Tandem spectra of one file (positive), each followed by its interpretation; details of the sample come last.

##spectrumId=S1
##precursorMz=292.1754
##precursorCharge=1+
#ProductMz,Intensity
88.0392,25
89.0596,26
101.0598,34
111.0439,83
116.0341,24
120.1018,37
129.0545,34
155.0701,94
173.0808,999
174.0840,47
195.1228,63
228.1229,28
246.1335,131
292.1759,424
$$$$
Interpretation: Composition C13H26NO6+; not identified further. Estimated probability 0.99. tR 30 s.
Peak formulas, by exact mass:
- 111.0439: C6H7O2+ loss of C7H19NO4
- 155.0701: C8H11O3+ loss of C5H15NO3
- 173.0808: C8H13O4+ loss of C5H13NO2
- 195.1228: C8H19O5+ loss of C5H7NO
- 246.1335: C11H20NO5+ loss of C2H6O
- 292.1759: C13H26NO6+ precursor

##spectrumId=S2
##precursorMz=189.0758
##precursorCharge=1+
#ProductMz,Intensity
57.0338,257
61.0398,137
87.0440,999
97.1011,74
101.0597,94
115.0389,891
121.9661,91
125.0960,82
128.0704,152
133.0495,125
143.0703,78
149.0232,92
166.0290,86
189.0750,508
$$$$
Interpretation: Composition C8H13O5+; not identified further. Estimated probability 0.97. tR 31 s.
Peak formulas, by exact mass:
- 57.0338: C3H5O+ loss of C5H8O4
- 87.0440: C4H7O2+ loss of C4H6O3
- 101.0597: C5H9O2+ loss of C3H4O3
- 115.0389: C5H7O3+ loss of C3H6O2
- 133.0495: C5H9O4+ loss of C3H4O
- 143.0703: C7H11O3+ loss of CH2O2
- 189.0750: C8H13O5+ precursor

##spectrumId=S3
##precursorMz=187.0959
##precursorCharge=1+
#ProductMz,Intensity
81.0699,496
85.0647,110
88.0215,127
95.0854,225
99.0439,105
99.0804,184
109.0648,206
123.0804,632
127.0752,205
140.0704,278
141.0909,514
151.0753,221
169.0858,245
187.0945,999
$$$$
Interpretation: Unknown. tR 36 s.

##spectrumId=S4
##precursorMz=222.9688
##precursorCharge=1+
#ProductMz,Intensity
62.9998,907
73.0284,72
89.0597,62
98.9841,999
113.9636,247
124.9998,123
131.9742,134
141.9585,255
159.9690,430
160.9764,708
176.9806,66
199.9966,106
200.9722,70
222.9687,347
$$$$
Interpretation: [M+H]+ of C4H9Cl2O4P: Bis(2-chloroethyl) phosphate, O=P(O)(OCCCl)OCCCl. Class: Organic phosphoric acids and derivatives. Estimated probability 0.94. tR 44 s.
Ranked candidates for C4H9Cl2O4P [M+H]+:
- 0.94 Bis(2-chloroethyl) phosphate, O=P(O)(OCCCl)OCCCl
- 0.06 not listed

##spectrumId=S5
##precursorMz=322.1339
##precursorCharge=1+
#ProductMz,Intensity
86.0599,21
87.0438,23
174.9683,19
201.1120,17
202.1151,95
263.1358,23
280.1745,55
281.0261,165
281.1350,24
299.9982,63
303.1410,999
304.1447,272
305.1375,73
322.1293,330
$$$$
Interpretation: Not annotated. tR 99 s.

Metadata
Source given for the study: built environment
MS platform: Q Exactive
Preparation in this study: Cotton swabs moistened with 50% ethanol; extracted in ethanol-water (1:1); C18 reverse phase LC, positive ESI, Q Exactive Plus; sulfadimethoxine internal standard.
Sample: surface location: couch_Rarmrest; setting: research building; method: C18 positive ESI Q Exactive Plus; material: leather surface swab; extract: 50% ethanol
Study: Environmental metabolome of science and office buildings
